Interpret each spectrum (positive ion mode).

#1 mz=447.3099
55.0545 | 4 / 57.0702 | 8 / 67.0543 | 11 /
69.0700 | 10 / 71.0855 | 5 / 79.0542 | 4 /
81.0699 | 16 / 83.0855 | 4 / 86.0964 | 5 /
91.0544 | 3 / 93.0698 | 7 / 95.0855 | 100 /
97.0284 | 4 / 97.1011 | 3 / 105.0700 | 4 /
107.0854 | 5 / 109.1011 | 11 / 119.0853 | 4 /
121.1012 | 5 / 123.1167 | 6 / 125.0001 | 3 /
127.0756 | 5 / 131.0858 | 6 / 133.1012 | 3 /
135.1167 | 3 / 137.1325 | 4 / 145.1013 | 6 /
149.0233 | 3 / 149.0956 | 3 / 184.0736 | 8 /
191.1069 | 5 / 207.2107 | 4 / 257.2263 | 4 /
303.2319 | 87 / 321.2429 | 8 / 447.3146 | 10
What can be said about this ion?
Fragments: 303.2319 C20H31O2+, 109.1011 C8H13+, 95.0855 C7H11+, 81.0699 C6H9+. Composition C27H43O5+; not identified further. Estimated probability 0.96. Observed at 192 s.

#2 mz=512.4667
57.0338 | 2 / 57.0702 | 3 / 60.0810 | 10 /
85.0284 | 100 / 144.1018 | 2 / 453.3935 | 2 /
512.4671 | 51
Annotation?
Main product ions: 85.0284 C4H5O2+, 60.0810 C3H10N+. [M+H]+ of CAR 24:0, C31H61NO4 (rule-based lipid annotation). The spectrum gives chain length, not branching or attachment site. Observed at 196 s.

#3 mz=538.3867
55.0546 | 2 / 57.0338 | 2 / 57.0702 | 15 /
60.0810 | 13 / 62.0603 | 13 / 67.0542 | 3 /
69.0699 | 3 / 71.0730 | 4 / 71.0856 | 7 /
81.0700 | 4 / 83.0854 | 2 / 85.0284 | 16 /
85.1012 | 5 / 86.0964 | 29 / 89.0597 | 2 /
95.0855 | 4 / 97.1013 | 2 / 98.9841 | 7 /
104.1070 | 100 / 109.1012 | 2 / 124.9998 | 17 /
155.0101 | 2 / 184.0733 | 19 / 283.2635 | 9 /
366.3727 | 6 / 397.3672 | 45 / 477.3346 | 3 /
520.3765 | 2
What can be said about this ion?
Main product ions: 397.3672 C25H49O3+, 184.0733 C5H15NO4P+, 124.9998 C2H6O4P+, 104.1070 C5H14NO+, 86.0964 C5H12N+, 85.0284 C4H5O2+. Composition C27H57NO7P+; not identified further. Class: Glycerophospholipids. Estimated probability 1.00. Observed at 196 s.

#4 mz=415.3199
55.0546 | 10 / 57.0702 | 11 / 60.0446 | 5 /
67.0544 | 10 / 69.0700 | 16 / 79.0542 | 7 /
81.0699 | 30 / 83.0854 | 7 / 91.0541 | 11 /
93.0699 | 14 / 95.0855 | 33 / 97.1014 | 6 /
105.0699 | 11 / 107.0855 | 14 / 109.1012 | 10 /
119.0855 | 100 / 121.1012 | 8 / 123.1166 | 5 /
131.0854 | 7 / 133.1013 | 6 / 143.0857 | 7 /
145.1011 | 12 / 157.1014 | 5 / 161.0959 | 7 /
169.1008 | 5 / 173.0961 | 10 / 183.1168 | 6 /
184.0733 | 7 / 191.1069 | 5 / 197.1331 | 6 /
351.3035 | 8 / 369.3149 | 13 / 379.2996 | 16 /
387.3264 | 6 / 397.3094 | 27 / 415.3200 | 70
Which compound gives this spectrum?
Composition C27H43O3+; not identified further. Estimated probability 0.99. Observed at 197 s.

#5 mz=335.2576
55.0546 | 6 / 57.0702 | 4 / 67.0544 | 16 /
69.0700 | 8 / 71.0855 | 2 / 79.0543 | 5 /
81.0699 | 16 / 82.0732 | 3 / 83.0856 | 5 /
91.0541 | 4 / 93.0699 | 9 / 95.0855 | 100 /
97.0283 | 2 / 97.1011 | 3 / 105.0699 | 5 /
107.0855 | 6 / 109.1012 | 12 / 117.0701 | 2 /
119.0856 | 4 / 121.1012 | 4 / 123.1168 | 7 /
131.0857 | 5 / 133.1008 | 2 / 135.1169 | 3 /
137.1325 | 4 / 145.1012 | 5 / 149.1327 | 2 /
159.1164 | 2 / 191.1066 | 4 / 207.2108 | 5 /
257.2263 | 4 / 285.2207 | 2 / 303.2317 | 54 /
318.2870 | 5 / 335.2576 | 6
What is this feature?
Assigned ions: 303.2317 C20H31O2+, 109.1012 C8H13+, 95.0855 C7H11+, 93.0699 C7H9+, 81.0699 C6H9+, 67.0544 C5H7+. Ion C21H35O3+, likely [M+H]+ of C21H34O3; structure open. Estimated probability 0.72. Observed at 199 s.
Ranked candidates for C21H34O3 [M+H]+: COC12CCC3(C)C(CCC3C(C)CCCC(C)C)C1=CC(=O)O2 (in silico) 0.12; not listed 0.88

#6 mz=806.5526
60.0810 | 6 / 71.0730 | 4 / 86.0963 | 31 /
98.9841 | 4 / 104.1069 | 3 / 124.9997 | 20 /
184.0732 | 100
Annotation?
Peaks explained: 184.0732 C5H15NO4P+, 124.9997 C2H6O4P+, 86.0963 C5H12N+, 60.0810 C3H10N+. Composition C42H81NO11P+; not identified further. Estimated probability 0.96. Observed at 200 s.

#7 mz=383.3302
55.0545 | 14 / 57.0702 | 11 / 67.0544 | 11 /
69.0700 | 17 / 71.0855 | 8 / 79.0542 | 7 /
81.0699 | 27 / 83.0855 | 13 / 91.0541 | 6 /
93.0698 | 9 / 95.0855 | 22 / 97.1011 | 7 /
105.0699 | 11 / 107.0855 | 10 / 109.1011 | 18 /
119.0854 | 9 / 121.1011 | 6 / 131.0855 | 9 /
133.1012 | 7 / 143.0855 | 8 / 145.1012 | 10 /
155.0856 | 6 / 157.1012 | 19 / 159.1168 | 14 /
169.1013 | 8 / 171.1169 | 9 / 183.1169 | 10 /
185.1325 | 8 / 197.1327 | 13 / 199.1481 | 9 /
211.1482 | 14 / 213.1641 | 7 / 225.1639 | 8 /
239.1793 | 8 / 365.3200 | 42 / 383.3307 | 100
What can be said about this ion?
Main product ions: 365.3200 C27H41+, 81.0699 C6H9+. Composition C27H43O+; not identified further. Estimated probability 1.00. Observed at 200 s.

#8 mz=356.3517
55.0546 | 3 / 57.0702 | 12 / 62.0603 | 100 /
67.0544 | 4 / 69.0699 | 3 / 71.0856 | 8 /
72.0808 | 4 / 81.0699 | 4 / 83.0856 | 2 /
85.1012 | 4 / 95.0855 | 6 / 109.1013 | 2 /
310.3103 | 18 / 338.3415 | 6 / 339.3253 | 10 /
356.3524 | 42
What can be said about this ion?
Fragments: 339.3253 C22H43O2+, 310.3103 C20H40NO+, 95.0855 C7H11+, 71.0856 C5H11+, 62.0603 C2H8NO+, 57.0702 C4H9+. Fragments are those of a N-acylethanolamine. Mass fits NAE 20:0, C22H45NO2, as [M+H]+. The spectrum gives chain length, not branching or attachment site. Observed at 204 s.

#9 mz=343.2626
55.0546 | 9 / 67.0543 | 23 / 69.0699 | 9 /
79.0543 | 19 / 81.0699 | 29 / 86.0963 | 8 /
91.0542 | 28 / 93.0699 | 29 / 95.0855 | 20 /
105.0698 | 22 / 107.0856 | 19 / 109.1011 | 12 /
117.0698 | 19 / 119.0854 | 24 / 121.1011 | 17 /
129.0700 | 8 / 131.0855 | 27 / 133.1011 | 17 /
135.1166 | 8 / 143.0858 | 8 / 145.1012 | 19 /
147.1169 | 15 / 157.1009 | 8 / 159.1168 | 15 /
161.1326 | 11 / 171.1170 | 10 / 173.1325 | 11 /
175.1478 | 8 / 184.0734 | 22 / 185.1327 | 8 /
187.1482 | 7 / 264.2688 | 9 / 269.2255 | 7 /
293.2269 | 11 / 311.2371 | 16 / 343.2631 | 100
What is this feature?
Peaks explained: 93.0699 C7H9+, 91.0542 C7H7+, 81.0699 C6H9+. Formula only (level 4): ion C23H35O2+; adduct uncertain. Observed at 204 s.

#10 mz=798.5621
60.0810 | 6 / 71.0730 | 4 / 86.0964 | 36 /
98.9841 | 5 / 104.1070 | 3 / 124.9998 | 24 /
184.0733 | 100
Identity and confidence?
[M+H]+ of PC 36:4;O, C44H80NO9P. Estimated probability 0.94. Observed at 205 s.

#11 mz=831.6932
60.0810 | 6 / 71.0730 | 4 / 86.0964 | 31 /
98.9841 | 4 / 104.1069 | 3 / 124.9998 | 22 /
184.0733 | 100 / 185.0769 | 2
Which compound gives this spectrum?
Composition C47H96N2O7P+; not identified further. This ion alone may not settle the call. Estimated probability 0.91. Observed at 206 s.

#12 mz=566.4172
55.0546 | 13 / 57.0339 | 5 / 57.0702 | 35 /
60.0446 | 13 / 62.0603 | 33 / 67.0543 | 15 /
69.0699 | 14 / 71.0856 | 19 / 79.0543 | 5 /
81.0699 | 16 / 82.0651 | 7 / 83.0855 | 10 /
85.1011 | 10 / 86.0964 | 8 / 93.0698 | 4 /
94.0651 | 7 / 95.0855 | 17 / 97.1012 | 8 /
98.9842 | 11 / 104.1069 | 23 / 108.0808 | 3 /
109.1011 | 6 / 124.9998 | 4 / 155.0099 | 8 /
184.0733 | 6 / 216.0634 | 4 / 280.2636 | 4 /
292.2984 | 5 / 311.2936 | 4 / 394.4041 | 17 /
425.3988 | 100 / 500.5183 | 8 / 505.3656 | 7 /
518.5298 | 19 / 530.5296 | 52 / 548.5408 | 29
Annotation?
Assigned ions: 425.3988 C27H53O3+, 62.0603 C2H8NO+, 57.0702 C4H9+. Composition C29H61NO7P+; not identified further. Class: Glycerophospholipids. Estimated probability 0.99. Observed at 207 s.

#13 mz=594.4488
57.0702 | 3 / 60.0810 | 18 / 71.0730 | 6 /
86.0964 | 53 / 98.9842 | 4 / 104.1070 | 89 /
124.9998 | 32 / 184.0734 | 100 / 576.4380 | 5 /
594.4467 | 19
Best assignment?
Assigned ions: 184.0734 C5H15NO4P+, 104.1070 C5H14NO+. LPC 23:0, C31H64NO7P, [M+H]+; lysophosphatidylcholine by its class-specific fragments. Observed at 208 s.

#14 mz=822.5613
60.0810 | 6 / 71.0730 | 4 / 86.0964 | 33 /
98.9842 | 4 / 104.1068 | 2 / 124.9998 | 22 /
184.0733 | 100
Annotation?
Fragments: 184.0733 C5H15NO4P+, 86.0964 C5H12N+. Ion C46H81NO9P+, likely [M+H]+ of C46H80NO9P; structure open. Class: Glycerophospholipids. Estimated probability 0.91. Observed at 210 s.

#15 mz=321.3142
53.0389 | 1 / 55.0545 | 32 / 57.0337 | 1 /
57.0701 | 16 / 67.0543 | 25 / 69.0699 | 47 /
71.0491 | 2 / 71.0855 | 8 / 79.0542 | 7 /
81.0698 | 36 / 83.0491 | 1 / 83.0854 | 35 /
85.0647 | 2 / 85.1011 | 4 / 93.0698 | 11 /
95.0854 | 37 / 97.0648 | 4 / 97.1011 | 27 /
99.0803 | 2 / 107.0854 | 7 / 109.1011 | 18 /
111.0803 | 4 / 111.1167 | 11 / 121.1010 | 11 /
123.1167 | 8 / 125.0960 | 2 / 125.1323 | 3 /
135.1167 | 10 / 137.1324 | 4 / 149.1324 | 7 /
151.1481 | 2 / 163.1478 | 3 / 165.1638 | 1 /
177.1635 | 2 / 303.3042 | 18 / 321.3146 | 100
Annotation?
Fragment formulas: 97.1011 C7H13+, 95.0854 C7H11+, 83.0854 C6H11+, 81.0698 C6H9+, 69.0699 C5H9+, 55.0545 C4H7+. Composition C22H41O+; not identified further. Class: Fatty Acyls. Estimated probability 1.00. Observed at 211 s.

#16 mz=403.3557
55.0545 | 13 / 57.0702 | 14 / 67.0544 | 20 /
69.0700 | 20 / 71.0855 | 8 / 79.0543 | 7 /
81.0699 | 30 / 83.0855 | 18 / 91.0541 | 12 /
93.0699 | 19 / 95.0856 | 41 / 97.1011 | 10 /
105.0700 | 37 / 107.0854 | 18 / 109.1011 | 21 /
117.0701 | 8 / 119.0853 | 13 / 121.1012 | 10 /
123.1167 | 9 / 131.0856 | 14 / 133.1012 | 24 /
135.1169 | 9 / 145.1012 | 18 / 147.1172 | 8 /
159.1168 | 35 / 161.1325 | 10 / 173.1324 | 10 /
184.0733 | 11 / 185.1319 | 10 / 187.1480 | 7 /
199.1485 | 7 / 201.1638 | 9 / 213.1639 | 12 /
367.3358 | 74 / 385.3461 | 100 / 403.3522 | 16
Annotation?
Main product ions: 385.3461 C27H45O+, 367.3358 C27H43+. Ion C27H47O2+, likely [M+H]+ of C27H46O2; structure open. Class: Steroids and steroid derivatives. Estimated probability 0.82. Observed at 212 s.
Ranked candidates for C27H46O2 [M+H]+: CC(C)CCCC(C)C1CCC2C3CC4OC45CC(O)CCC5(C)C3CCC12C 0.24; 4beta-hydroxy-cholesterol (LMST01010014), CC(C)CCCC(C)C1CCC2C3CC=C4C(O)C(O)CCC4(C)C3CCC12C 0.12; 5Alpha-Cholestan-3Beta-Ol-6-One, CC(C)CCCC(C)C1CCC2C3CC(=O)C4CC(O)CCC4(C)C3CCC12C 0.07; CC(C)CCCC(C)C1CC(O)C2C3=C(CCC12C)C1(C)CCC(O)CC1CC3 0.05; CC(C)CCCC(C)C1CCC2C3CC(=O)C4CCC(O)CC4(C)C3CCC12C 0.03; not listed 0.49

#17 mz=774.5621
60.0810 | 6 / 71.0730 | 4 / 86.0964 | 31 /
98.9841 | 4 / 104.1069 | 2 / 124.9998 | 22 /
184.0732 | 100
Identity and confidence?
Fragment formulas: 184.0732 C5H15NO4P+, 124.9998 C2H6O4P+, 86.0964 C5H12N+, 60.0810 C3H10N+. Composition C42H81NO9P+; not identified further. Class: Glycerophospholipids. Estimated probability 0.95. Observed at 213 s.

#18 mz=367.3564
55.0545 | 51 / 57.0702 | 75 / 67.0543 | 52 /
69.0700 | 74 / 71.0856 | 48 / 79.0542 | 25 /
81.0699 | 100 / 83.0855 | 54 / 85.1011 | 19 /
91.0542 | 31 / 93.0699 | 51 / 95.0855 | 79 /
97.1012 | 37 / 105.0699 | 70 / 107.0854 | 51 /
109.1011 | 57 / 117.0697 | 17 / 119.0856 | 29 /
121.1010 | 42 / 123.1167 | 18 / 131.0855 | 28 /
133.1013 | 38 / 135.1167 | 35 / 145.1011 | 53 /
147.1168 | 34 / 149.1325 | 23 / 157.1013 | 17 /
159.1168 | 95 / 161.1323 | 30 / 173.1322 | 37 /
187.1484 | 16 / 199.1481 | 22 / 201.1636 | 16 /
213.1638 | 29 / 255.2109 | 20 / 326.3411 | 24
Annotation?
Peaks explained: 95.0855 C7H11+, 81.0699 C6H9+, 69.0700 C5H9+, 57.0702 C4H9+. Ion C24H47O2+, likely [M+H]+ of C24H46O2; structure open. Estimated probability 0.81. Observed at 214 s.

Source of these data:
Source: Mus musculus
Instrument: Q Exactive
Study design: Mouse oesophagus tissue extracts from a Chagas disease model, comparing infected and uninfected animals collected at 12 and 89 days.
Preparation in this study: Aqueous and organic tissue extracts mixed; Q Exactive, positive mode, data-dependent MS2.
Method: Q Exactive, positive mode, ddMS2
Material: oesophagus tissue
Extract: aqueous and organic extracts mixed
Data set: Mice GIMap Oesophagus Positive
